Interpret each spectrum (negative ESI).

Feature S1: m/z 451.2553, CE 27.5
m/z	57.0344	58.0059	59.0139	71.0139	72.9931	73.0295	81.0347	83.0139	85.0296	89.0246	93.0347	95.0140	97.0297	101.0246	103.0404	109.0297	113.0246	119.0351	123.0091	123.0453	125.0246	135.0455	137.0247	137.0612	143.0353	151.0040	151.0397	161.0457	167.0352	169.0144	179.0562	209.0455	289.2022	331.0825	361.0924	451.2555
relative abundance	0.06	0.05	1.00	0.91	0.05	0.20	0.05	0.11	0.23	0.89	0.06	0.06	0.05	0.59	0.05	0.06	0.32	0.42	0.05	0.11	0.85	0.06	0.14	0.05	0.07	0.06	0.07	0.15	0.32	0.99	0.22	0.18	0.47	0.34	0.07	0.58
ion	C3H5O-	-	C2H3O2-	C3H3O2-	C2HO3-	C3H5O2-	C5H5O-	C4H3O2-	C4H5O2-	C3H5O3-	C6H5O-	C5H3O2-	C5H5O2-	C4H5O3-	C4H7O3-	C6H5O2-	C5H5O3-	C4H7O4-	-	C7H7O2-	C6H5O3-	C8H7O2-	C7H5O3-	C8H9O2-	C6H7O4-	-	C8H7O3-	C6H9O5-	C8H7O4-	C7H5O5-	C6H11O6-	C10H9O5-	C15H29O5-	-	-	precursor
ID: Ion C21H39O10-, likely [M-H]- of C21H40O10; structure open. Estimated probability 0.94.

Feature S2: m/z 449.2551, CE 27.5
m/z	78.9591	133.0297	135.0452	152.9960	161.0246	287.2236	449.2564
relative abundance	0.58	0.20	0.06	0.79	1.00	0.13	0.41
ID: Unknown.

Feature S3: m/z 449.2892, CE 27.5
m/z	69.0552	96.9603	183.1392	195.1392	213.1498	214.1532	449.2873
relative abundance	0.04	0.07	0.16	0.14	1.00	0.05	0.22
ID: No confident match or formula.

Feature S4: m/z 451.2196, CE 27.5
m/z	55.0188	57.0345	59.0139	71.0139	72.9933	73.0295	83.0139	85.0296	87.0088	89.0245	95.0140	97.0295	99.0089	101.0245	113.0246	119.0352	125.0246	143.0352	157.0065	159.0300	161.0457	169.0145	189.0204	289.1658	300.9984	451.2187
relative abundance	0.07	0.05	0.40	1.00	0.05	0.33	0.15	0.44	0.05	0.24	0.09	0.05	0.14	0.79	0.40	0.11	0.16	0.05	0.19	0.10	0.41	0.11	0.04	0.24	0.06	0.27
ion	C3H3O-	C3H5O-	C2H3O2-	C3H3O2-	C2HO3-	C3H5O2-	C4H3O2-	C4H5O2-	C3H3O3-	C3H5O3-	C5H3O2-	C5H5O2-	C4H3O3-	C4H5O3-	C5H5O3-	C4H7O4-	C6H5O3-	C6H7O4-	-	C6H7O5-	C6H9O5-	C7H5O5-	-	C14H25O6-	-	precursor
ID: The ion is C20H35O11-. Estimated probability 0.99.

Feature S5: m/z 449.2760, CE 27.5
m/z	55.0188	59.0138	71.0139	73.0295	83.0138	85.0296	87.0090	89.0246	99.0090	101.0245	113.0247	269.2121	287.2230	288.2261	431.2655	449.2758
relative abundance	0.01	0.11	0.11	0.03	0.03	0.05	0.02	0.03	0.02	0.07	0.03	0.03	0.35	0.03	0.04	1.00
ion	C3H3O-	C2H3O2-	C3H3O2-	C3H5O2-	C4H3O2-	C4H5O2-	C3H3O3-	C3H5O3-	C4H3O3-	C4H5O3-	C5H5O3-	C16H29O3-	C16H31O4-	-	C22H39O8- (H2O lost)	precursor
ID: Ion C22H41O9-, likely [M-H]- of C22H42O9; structure open. Estimated probability 0.99.
Ranked candidates for C22H42O9 [M-H]-: O=C(O)CCCCCCCCCCCCCC(O)COC1OC(CO)C(O)C(O)C1O (in silico) (5%) | O=C(O)CCCCCCCCC(O)CCCCCCOC1OC(CO)C(O)C(O)C1O (in silico) (3%) | O=C(O)CCCCCCC(O)CCCCCCCCOC1OC(CO)C(O)C(O)C1O (in silico) (3%) | O=C(O)CCCCCCCC(O)CCCCCCCOC1OC(CO)C(O)C(O)C1O (in silico) (3%) | not listed (86%)

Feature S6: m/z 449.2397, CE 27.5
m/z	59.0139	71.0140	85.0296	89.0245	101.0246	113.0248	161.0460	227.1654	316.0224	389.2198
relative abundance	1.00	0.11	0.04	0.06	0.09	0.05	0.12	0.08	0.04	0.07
ion	C2H3O2-	C3H3O2-	C4H5O2-	C3H5O3-	C4H5O3-	C5H5O3-	C6H9O5-	C13H23O3-	-	C19H33O8- (C2H4O2 lost)
ID: The ion is C21H37O10-. Estimated probability 1.00.
Ranked candidates for C19H34O8 [M+CH3COO]-: 7-Megastigmene-3,6,9-triol 9-glucoside, CC(C=CC1(O)C(C)CC(O)CC1(C)C)OC1OC(CO)C(O)C(O)C1O (9%) | Rehmaionoside B, CC(O)C=CC1(O)C(C)(C)CCCC1(C)OC1OC(CO)C(O)C(O)C1O (4%) | not listed (87%)

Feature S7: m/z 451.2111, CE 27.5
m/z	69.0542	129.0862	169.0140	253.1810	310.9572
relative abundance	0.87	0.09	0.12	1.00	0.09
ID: Unassigned.

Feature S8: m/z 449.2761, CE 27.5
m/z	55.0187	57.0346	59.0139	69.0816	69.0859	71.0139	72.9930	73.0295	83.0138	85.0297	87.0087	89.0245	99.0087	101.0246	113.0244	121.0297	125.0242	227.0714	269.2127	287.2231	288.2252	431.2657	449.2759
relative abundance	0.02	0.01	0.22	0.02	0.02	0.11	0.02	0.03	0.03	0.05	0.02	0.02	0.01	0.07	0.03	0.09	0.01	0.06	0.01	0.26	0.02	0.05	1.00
ion	C3H3O-	C3H5O-	C2H3O2-	-	-	C3H3O2-	C2HO3-	C3H5O2-	C4H3O2-	C4H5O2-	C3H3O3-	C3H5O3-	C4H3O3-	C4H5O3-	C5H5O3-	C7H5O2-	C6H5O3-	C14H11O3-	C16H29O3-	C16H31O4-	-	C22H39O8- (H2O lost)	precursor
ID: Ion C22H41O9-, likely [M-H]- of C22H42O9; structure open. Estimated probability 0.97.
Ranked candidates for C22H42O9 [M-H]-: O=C(O)CCCCCCCCCCCCCC(O)COC1OC(CO)C(O)C(O)C1O (in silico) (5%) | O=C(O)CCCCCCCCC(O)CCCCCCOC1OC(CO)C(O)C(O)C1O (in silico) (3%) | O=C(O)CCCCCCC(O)CCCCCCCCOC1OC(CO)C(O)C(O)C1O (in silico) (3%) | O=C(O)CCCCCCCC(O)CCCCCCCOC1OC(CO)C(O)C(O)C1O (in silico) (3%) | not listed (86%)

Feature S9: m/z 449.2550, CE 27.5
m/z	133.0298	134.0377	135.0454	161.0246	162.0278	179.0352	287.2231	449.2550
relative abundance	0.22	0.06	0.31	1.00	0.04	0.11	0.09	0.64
ion	C8H5O2-	-	C8H7O2-	C9H5O3-	-	C9H7O4-	C16H31O4-	precursor
ID: Ion C25H37O7-, likely [M-H]- of C25H38O7; structure open. Likely class: Cinnamic acids and derivatives. Estimated probability 0.99.

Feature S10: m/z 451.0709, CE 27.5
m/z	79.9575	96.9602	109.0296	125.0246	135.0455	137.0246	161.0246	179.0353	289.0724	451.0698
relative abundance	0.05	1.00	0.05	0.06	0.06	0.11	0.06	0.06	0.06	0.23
ion	-	HO4S-	C6H5O2-	C6H5O3-	C8H7O2-	C7H5O3-	C9H5O3-	C9H7O4-	C15H13O6-	precursor
ID: Ion C20H19O10S-, likely [M-H]- of C20H20O10S; structure open. Estimated probability 0.92.
Ranked candidates for C20H20O10S [M-H]-: torvanol A hydrogen sulfate, COc1ccc2c(c1)C(OS(=O)(=O)O)C(c1cc(C=CC(=O)O)cc(OC)c1O)CO2 (40%) | glycosmisic acid sulfate, COc1cc(C2Oc3c(OC)cc(C=CC(=O)O)cc3C2COS(=O)(=O)O)ccc1O (9%) | not listed (51%)

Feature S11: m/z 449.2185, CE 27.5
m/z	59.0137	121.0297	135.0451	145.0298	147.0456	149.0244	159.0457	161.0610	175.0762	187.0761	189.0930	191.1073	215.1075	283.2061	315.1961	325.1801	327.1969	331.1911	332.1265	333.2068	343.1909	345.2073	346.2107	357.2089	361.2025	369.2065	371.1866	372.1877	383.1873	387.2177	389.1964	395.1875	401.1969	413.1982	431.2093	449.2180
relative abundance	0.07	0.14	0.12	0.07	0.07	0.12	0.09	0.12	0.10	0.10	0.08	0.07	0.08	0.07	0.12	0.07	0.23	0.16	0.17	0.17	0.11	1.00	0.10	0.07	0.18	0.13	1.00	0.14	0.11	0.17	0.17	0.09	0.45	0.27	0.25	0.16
ion	C2H3O2-	C7H5O2-	C8H7O2-	C9H5O2-	C9H7O2-	C8H5O3-	C10H7O2-	C10H9O2-	C11H11O2-	C12H11O2-	C12H13O2-	C12H15O2-	C14H15O2-	-	C20H27O3-	-	C21H27O3-	C20H27O4-	C18H20O6-•	C20H29O4-	C21H27O4-	C21H29O4-	-	-	C21H29O5- (C3H4O3 lost)	-	C22H27O5- (C2H6O3 lost)	-	C23H27O5- (CH6O3 lost)	C23H31O5- (CH2O3 lost)	C22H29O6- (C2H4O2 lost)	C24H27O5- (3 H2O lost)	C23H29O6- (CH4O2 lost)	C24H29O6- (2 H2O lost)	C24H31O7- (H2O lost)	precursor
ID: The ion is C24H33O8-. Estimated probability 1.00.

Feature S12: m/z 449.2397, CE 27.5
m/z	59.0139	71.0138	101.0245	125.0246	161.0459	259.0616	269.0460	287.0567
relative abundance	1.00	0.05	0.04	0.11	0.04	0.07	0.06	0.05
ion	C2H3O2-	C3H3O2-	C4H5O3-	C6H5O3-	C6H9O5-	-	-	-
ID: The ion is C21H37O10-. Estimated probability 1.00.
Ranked candidates for C19H34O8 [M+CH3COO]-: 7-Megastigmene-3,6,9-triol 9-glucoside, CC(C=CC1(O)C(C)CC(O)CC1(C)C)OC1OC(CO)C(O)C(O)C1O (9%) | Rehmaionoside B, CC(O)C=CC1(O)C(C)(C)CCCC1(C)OC1OC(CO)C(O)C(O)C1O (4%) | not listed (87%)

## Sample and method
Organism listed for the study: Persicaria chinensis
MS platform: Q Exactive
Title: Reference metabolome of Persicaria chinensis, several tissues, redundant spectra removed
